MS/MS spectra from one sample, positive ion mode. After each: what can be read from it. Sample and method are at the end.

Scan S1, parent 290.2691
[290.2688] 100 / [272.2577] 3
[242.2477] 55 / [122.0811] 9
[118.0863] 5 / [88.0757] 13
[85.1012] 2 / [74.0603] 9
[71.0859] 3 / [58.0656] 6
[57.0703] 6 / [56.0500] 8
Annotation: Fragments: 242.2477 C15H32NO+, 88.0757 C4H10NO+. Composition C16H36NO3+; not identified further. It comes off at 306 s.

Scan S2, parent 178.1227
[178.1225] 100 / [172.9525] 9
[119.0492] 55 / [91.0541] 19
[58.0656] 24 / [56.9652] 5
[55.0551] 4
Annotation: Fragments: 119.0492 C8H7O+, 58.0656 C3H8N+. Composition C11H16NO+; not identified further. It comes off at 29 s.
Chance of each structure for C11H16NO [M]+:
  (3-formylphenyl)methyl-trimethylazanium, C[N+](C)(C)Cc1cccc(C=O)c1, p=0.34
  (2-formylphenyl)methyl-trimethylazanium, C[N+](C)(C)Cc1ccccc1C=O, p=0.27
  trimethyl(phenacyl)azanium, C[N+](C)(C)CC(=O)c1ccccc1, p=0.16
  (4-formylphenyl)methyl-trimethylazanium, C[N+](C)(C)Cc1ccc(C=O)cc1, p=0.04
  none of these, p=0.19

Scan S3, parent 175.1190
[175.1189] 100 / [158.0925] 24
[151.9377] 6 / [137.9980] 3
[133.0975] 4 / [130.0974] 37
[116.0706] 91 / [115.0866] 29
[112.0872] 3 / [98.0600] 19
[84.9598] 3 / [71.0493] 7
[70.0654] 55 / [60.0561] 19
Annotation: Assigned ions: 130.0974 C5H12N3O+, 116.0706 C5H10NO2+, 115.0866 C5H11N2O+, 70.0654 C4H8N+. Putatively Arginine (C6H14N4O2, [M+H]+): NC(N)=NCCCC(N)C(=O)O. Belongs to Organic acids and derivatives > Carboxylic acids and derivatives. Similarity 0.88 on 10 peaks. It comes off at 18 s.

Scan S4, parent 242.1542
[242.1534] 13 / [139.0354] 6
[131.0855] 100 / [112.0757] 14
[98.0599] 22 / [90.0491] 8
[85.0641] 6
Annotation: Main product ions: 131.0855 C10H11+, 112.0757 C6H10NO+, 98.0599 C5H8NO+, 85.0641 C5H9O+. Composition C16H20NO+; not identified further. It comes off at 292 s.

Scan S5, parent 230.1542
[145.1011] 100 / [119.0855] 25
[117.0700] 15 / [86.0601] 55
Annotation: Main product ions: 145.1011 C11H13+, 86.0601 C4H8NO+. Composition C15H20NO+; not identified further. It comes off at 300 s.

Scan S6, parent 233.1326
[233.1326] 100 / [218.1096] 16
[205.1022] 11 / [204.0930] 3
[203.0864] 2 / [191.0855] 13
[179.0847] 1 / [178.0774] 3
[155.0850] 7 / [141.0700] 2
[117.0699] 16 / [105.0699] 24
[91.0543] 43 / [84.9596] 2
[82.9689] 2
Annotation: Peaks explained: 191.0855 C15H11+, 117.0699 C9H9+, 105.0699 C8H9+, 91.0543 C7H7+. Composition C18H17+; not identified further. It comes off at 266 s.

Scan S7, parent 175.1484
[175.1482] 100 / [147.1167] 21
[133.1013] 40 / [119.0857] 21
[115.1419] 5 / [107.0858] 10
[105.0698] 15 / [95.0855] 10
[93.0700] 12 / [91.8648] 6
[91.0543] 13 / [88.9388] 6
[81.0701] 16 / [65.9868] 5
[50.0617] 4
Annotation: Fragments: 147.1167 C11H15+, 133.1013 C10H13+, 119.0857 C9H11+, 105.0698 C8H9+, 91.0543 C7H7+, 81.0701 C6H9+. Composition C13H19+; not identified further. It comes off at 281 s.
Chance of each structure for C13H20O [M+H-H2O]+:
  2,5,5-trimethyl-1,3,6,7-tetrahydronaphthalen-2-ol, CC1(O)CC=C2C(=CCCC2(C)C)C1, p=0.12
  CC1=CC2=CC(O)CC(C)(C)C2CC1 (in silico), p=0.03
  none of these, p=0.85

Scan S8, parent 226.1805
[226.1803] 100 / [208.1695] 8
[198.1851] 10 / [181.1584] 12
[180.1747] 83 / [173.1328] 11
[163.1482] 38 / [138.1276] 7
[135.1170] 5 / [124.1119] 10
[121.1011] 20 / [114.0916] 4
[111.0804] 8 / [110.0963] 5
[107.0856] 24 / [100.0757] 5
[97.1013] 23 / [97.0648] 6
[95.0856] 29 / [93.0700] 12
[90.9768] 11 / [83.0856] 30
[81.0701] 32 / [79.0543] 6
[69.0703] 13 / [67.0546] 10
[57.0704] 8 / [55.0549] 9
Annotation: Fragment formulas: 180.1747 C12H22N+, 163.1482 C12H19+, 81.0701 C6H9+. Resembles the [M+H-H2O]+ spectrum of FA 13:1;O2 (m/z 227.1642); the precursor differs by +HN -O. That gives C13H24NO2+. Probably O replaced by NH (such as acid to amide); the site is not known. Treat the relationship as a lead only. It comes off at 262 s.

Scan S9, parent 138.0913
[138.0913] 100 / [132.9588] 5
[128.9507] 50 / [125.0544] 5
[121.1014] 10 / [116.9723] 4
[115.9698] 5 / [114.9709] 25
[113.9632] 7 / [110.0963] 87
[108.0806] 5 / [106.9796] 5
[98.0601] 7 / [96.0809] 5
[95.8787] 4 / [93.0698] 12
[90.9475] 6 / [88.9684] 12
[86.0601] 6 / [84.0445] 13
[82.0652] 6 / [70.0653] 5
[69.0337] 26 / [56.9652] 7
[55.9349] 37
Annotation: Fragments: 110.0963 C7H12N+, 98.0601 C5H8NO+, 93.0698 C7H9+, 84.0445 C4H6NO+, 82.0652 C5H8N+, 69.0337 C4H5O+. Composition C8H12NO+; not identified further. It comes off at 139 s.

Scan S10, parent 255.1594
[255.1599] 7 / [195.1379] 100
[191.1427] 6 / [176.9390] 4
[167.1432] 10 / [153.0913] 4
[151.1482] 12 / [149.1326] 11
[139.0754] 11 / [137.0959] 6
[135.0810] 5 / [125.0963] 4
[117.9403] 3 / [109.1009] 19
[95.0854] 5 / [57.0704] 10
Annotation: Ion C14H23O4+, likely [M+H]+ of C14H22O4; structure open. It comes off at 287 s.

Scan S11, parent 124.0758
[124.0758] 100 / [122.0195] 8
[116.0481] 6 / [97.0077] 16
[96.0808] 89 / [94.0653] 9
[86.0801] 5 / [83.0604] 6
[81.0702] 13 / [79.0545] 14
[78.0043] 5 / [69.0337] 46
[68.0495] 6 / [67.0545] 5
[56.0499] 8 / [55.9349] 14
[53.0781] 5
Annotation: Peaks explained: 96.0808 C6H10N+, 94.0653 C6H8N+, 81.0702 C6H9+, 79.0545 C6H7+, 69.0337 C4H5O+, 56.0499 C3H6N+. Composition C7H10NO+; not identified further. It comes off at 158 s.

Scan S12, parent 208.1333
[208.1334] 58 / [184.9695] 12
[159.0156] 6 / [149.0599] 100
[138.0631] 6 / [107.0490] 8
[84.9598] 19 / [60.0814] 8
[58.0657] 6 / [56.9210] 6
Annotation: Peaks explained: 149.0599 C9H9O2+, 107.0490 C7H7O+, 60.0814 C3H10N+. Composition C12H18NO2+; not identified further. It comes off at 18 s.

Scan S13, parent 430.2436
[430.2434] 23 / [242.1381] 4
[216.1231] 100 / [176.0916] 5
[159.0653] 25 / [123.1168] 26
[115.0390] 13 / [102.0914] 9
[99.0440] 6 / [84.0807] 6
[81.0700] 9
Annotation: Fragments: 216.1231 C10H18NO4+, 159.0653 C7H11O4+, 123.1168 C9H15+. Composition C21H36NO8+; not identified further. It comes off at 188 s.

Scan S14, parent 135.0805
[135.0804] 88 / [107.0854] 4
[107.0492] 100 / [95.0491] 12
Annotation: Peaks explained: 107.0492 C7H7O+, 95.0491 C6H7O+. Composition C9H11O+; not identified further. Class: Phenol ethers. It comes off at 270 s.

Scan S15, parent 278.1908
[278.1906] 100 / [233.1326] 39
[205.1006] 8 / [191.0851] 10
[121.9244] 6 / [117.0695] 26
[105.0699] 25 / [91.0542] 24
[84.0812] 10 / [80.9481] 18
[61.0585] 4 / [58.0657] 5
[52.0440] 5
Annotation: Fragment formulas: 233.1326 C18H17+, 117.0695 C9H9+. Composition C20H24N+; not identified further. It comes off at 285 s.

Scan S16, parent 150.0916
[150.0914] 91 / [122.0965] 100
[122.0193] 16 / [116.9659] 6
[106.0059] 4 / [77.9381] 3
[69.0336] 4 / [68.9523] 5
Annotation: Peaks explained: 122.0965 C8H12N+, 69.0336 C4H5O+. Composition C9H12NO+; not identified further. It comes off at 168 s.

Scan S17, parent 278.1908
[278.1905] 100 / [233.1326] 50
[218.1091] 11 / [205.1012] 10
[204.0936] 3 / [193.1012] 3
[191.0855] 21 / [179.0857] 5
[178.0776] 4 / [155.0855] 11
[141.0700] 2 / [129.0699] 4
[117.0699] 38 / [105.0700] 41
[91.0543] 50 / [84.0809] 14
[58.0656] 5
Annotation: Neutral losses: C2H7N (dimethylamine or ethylamine) to 233.1326. Characteristic ions: 91.0543 benzyl/tropylium. Putatively Amitriptyline (C20H23N, [M+H]+): CN(C)CCC=C1c2ccccc2CCc2ccccc21. Compound class: Benzenoids / Dibenzocycloheptenes. It comes off at 262 s.

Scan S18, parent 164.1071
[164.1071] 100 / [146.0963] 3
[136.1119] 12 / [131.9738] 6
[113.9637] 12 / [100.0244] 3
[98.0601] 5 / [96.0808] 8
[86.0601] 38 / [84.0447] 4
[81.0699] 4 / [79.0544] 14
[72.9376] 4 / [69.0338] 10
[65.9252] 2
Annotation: Fragment formulas: 136.1119 C9H14N+, 86.0601 C4H8NO+, 79.0544 C6H7+, 69.0338 C4H5O+. Composition C10H14NO+; not identified further. It comes off at 159 s.

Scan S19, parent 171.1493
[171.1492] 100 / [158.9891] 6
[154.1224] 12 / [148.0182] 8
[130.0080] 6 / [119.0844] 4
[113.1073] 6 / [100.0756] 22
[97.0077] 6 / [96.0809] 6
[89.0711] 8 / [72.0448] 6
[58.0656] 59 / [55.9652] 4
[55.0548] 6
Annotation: Fragments: 154.1224 C9H16NO+, 100.0756 C5H10NO+, 89.0711 C3H9N2O+, 58.0656 C3H8N+. Ion C9H19N2O+, likely [M+H]+ of C9H18N2O; structure open. It comes off at 18 s.
Chance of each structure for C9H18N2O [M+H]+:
  CC1(C)CC(=NO)CC(C)(C)N1, p=0.06
  6-amino-N-cyclopropylhexanamide, NCCCCCC(=O)NC1CC1, p=0.04
  none of these, p=0.90

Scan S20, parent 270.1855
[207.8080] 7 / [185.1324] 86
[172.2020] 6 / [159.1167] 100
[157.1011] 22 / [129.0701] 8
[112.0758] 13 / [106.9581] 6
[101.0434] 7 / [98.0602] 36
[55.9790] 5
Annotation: Main product ions: 185.1324 C14H17+, 159.1167 C12H15+, 157.1011 C12H13+, 98.0602 C5H8NO+. Ion C18H24NO+, likely [M+H]+ of C18H23NO; structure open. It comes off at 295 s.
Chance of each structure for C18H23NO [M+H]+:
  CC1C2Cc3ccccc3C1(C)CCN2C(=O)C1CC1, p=0.50
  Cc1cccc2c1C1(C)CCN3C(=O)CCC3C1CC2, p=0.03
  Cc1ccc2c(c1)C1(C)CCN3C(=O)CCC3C1CC2, p=0.03
  none of these, p=0.44

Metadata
Source given for the study: environmental samples
Mass spectrometer: Q Exactive
Sample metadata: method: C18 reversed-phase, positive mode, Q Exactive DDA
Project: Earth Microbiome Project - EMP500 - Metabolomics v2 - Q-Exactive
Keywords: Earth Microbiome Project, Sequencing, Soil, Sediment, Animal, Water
